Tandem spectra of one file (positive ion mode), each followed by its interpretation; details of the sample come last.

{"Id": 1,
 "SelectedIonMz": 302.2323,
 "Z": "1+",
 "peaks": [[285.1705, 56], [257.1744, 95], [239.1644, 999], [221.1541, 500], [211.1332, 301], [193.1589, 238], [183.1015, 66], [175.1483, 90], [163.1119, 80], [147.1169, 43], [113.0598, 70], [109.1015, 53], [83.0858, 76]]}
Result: Likely formula C16H28O4 ([M+NH4]+, ion C16H32NO4+). Estimated probability 0.98. It comes off at 8.6 min.
Peak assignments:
83.0858 C6H11+
109.1015 C8H13+
113.0598 C6H9O2+
147.1169 C11H15+
163.1119 C11H15O+
175.1483 C13H19+
193.1589 C13H21O+
221.1541 C14H21O2+ (loss of C2H11NO2)
239.1644 C14H23O3+ (loss of C2H9NO)
257.1744 C14H25O4+ (loss of C2H7N)

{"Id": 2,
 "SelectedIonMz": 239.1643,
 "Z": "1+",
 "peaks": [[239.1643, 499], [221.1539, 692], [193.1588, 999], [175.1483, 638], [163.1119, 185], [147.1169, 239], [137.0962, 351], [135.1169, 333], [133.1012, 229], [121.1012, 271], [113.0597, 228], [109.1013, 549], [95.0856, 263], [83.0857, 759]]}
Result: Ion formula C14H23O3+; adduct and structure open. Estimated probability 1.00. It comes off at 8.7 min.
Peak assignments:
83.0857 C6H11+
95.0856 C7H11+
109.1013 C8H13+
113.0597 C6H9O2+
133.1012 C10H13+
137.0962 C9H13O+
147.1169 C11H15+ (loss of C3H8O3)
163.1119 C11H15O+ (loss of C3H8O2)
175.1483 C13H19+ (loss of CH2O2 + H2O)
193.1588 C13H21O+ (loss of CH2O2)
221.1539 C14H21O2+ (loss of H2O)
239.1643 precursor

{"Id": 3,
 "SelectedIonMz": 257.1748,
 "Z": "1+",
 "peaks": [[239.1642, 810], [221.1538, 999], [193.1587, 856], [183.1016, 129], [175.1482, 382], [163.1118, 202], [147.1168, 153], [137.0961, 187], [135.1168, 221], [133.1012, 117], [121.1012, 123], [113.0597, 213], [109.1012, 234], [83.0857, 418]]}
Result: Ion formula C14H25O4+; adduct and structure open. Estimated probability 1.00. It comes off at 8.7 min.
Peak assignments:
83.0857 C6H11+
109.1012 C8H13+
113.0597 C6H9O2+
133.1012 C10H13+
137.0961 C9H13O+
147.1168 C11H15+
163.1118 C11H15O+ (loss of C3H10O3)
175.1482 C13H19+ (loss of CH6O4)
183.1016 C10H15O3+ (loss of C4H10O)
193.1587 C13H21O+ (loss of CH2O2 + H2O)
221.1538 C14H21O2+ (loss of 2 H2O)
239.1642 C14H23O3+ (loss of H2O)

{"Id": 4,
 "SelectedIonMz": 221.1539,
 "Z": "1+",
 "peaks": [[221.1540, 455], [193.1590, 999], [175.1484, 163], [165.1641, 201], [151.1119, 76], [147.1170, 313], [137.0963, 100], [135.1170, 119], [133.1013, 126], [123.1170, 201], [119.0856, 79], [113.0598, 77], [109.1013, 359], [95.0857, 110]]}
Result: Ion formula C14H21O2+; adduct and structure open. Estimated probability 1.00. It comes off at 8.6 min.
Peak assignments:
95.0857 C7H11+
109.1013 C8H13+
113.0598 C6H9O2+
119.0856 C9H11+
133.1013 C10H13+ (loss of C4H8O2)
137.0963 C9H13O+ (loss of C5H8O)
147.1170 C11H15+ (loss of C3H6O2)
165.1641 C12H21+ (loss of C2O2)
175.1484 C13H19+ (loss of CH2O2)
193.1590 C13H21O+ (loss of CO)
221.1540 precursor

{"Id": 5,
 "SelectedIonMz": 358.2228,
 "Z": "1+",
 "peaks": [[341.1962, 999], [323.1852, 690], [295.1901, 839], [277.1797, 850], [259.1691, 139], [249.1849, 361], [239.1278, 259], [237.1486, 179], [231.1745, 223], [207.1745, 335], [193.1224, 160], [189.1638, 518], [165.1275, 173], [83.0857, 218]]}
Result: Likely formula C18H28O6 ([M+NH4]+, ion C18H32NO6+). Estimated probability 0.99. It comes off at 8.6 min.
Peak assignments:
83.0857 C6H11+
165.1275 C11H17O+
189.1638 C14H21+
193.1224 C12H17O2+
207.1745 C14H23O+
231.1745 C16H23O+
237.1486 C14H21O3+
239.1278 C13H19O4+
249.1849 C16H25O2+
259.1691 C17H23O2+ (loss of CH9NO4)
277.1797 C17H25O3+ (loss of CH7NO3)
295.1901 C17H27O4+ (loss of CH5NO2)
323.1852 C18H27O5+ (loss of H2O + NH3)
341.1962 C18H29O6+ (loss of NH3)

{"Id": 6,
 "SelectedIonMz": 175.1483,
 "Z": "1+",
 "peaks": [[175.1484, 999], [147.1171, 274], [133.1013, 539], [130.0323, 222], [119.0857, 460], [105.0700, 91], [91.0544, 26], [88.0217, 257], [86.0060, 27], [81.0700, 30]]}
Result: Ion formula C13H19+; adduct and structure open. Estimated probability 1.00. It comes off at 8.6 min.
Peak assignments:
81.0700 C6H9+ (loss of C7H10)
91.0544 C7H7+ (loss of C6H12)
105.0700 C8H9+ (loss of C5H10)
119.0857 C9H11+ (loss of C4H8)
133.1013 C10H13+ (loss of C3H6)
147.1171 C11H15+ (loss of C2H4)
175.1484 precursor
Ranked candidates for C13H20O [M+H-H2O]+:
0.12 2,5,5-trimethyl-1,3,6,7-tetrahydronaphthalen-2-ol, CC1(O)CC=C2C(=CCCC2(C)C)C1
0.03 CC1=CC2=CC(O)CC(C)(C)C2CC1 (in silico)
0.85 something else

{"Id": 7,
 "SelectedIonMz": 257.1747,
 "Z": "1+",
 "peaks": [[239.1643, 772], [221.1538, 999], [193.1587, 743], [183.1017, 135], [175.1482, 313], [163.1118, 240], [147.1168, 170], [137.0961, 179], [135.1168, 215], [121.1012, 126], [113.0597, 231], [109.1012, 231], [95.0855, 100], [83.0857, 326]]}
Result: Ion formula C14H25O4+; adduct and structure open. Estimated probability 1.00. It comes off at 8.6 min.
Peak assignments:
83.0857 C6H11+
95.0855 C7H11+
109.1012 C8H13+
113.0597 C6H9O2+
137.0961 C9H13O+
147.1168 C11H15+
163.1118 C11H15O+ (loss of C3H10O3)
175.1482 C13H19+ (loss of CH6O4)
183.1017 C10H15O3+ (loss of C4H10O)
193.1587 C13H21O+ (loss of CH2O2 + H2O)
221.1538 C14H21O2+ (loss of 2 H2O)
239.1643 C14H23O3+ (loss of H2O)

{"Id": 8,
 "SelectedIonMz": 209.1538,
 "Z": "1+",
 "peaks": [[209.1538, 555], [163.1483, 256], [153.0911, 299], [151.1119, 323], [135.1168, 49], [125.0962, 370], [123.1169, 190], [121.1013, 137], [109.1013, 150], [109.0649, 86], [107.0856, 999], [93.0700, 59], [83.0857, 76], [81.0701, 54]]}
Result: Ion formula C13H21O2+; adduct and structure open. Estimated probability 1.00. It comes off at 8.6 min.
Peak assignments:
81.0701 C6H9+
83.0857 C6H11+
93.0700 C7H9+
107.0856 C8H11+
109.0649 C7H9O+
109.1013 C8H13+
125.0962 C8H13O+ (loss of C5H8O)
153.0911 C9H13O2+ (loss of C4H8)
163.1483 C12H19+ (loss of CH2O2)
209.1538 precursor

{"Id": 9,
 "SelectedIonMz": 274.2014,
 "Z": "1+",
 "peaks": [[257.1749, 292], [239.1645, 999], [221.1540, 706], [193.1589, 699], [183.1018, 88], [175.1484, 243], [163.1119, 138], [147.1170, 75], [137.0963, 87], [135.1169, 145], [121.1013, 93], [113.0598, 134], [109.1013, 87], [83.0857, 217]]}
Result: Likely formula C14H24O4 ([M+NH4]+, ion C14H28NO4+). Likely class: Fatty Acyls. Estimated probability 0.97. It comes off at 8.6 min.
Peak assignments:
83.0857 C6H11+
109.1013 C8H13+
113.0598 C6H9O2+
137.0963 C9H13O+
147.1170 C11H15+
163.1119 C11H15O+
175.1484 C13H19+ (loss of CH9NO4)
193.1589 C13H21O+ (loss of CH7NO3)
221.1540 C14H21O2+ (loss of 2 H2O + NH3)
239.1645 C14H23O3+ (loss of H2O + NH3)
257.1749 C14H25O4+ (loss of NH3)

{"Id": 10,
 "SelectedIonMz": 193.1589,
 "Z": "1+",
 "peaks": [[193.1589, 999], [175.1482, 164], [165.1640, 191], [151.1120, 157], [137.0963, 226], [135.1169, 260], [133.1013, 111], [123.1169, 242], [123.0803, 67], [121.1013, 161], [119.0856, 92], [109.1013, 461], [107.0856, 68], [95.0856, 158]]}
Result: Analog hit: 3-(2-methylpropyl)-3a,4,5,6-tetrahydro-2-benzofuran-1(3h)-one | CC(C)CC1OC(=O)C2=CCCCC21 | [M+H-H2O]+ | delta +16.0313 | +CH4. (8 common, 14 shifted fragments) Ion formula C13H21O+. Treat the relationship as a lead only. Co-elutes with scan 4, which gives this ion as a fragment: possibly formed in the source. It comes off at 8.6 min.
Peak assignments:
95.0856 C7H11+ (loss of C6H10O)
107.0856 C8H11+ (loss of C5H10O)
109.1013 C8H13+ (loss of C5H8O)
119.0856 C9H11+ (loss of C4H10O)
123.0803 C8H11O+ (loss of C5H10)
133.1013 C10H13+ (loss of C3H8O)
137.0963 C9H13O+ (loss of C4H8)
165.1640 C12H21+ (loss of CO)
175.1482 C13H19+ (loss of H2O)
193.1589 precursor

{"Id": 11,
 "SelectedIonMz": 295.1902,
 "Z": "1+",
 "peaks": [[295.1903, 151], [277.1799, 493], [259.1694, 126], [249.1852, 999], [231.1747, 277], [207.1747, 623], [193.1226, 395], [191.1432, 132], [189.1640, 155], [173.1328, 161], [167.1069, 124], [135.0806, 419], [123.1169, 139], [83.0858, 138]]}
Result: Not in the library, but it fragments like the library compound (CC(C(=O)O)=C1CCC2(C)CCC(=O)C(C)C2C1=O) offset by +30.0470 = +C2H6. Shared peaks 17, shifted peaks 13. Formula C17H26O4, [M+H]+. The link is tentative. It comes off at 8.7 min.
Peak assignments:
135.0806 C9H11O+
173.1328 C13H17+
189.1640 C14H21+
191.1432 C13H19O+
207.1747 C14H23O+ (loss of C3H4O3)
231.1747 C16H23O+ (loss of CH2O2 + H2O)
249.1852 C16H25O2+ (loss of CH2O2)
259.1694 C17H23O2+ (loss of 2 H2O)
277.1799 C17H25O3+ (loss of H2O)
295.1903 precursor

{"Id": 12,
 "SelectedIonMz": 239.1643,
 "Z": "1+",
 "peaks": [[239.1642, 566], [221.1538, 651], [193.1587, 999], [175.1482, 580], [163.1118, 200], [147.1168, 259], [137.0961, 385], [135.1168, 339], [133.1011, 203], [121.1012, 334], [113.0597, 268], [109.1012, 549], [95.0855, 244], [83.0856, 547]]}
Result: Ion formula C14H23O3+; adduct and structure open. Estimated probability 1.00. It comes off at 8.6 min.
Peak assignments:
83.0856 C6H11+
95.0855 C7H11+
109.1012 C8H13+
113.0597 C6H9O2+
133.1011 C10H13+
137.0961 C9H13O+
147.1168 C11H15+ (loss of C3H8O3)
163.1118 C11H15O+ (loss of C3H8O2)
175.1482 C13H19+ (loss of CH2O2 + H2O)
193.1587 C13H21O+ (loss of CH2O2)
221.1538 C14H21O2+ (loss of H2O)
239.1642 precursor

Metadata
Source given for the study: environmental samples
Acquired on: Q Exactive
This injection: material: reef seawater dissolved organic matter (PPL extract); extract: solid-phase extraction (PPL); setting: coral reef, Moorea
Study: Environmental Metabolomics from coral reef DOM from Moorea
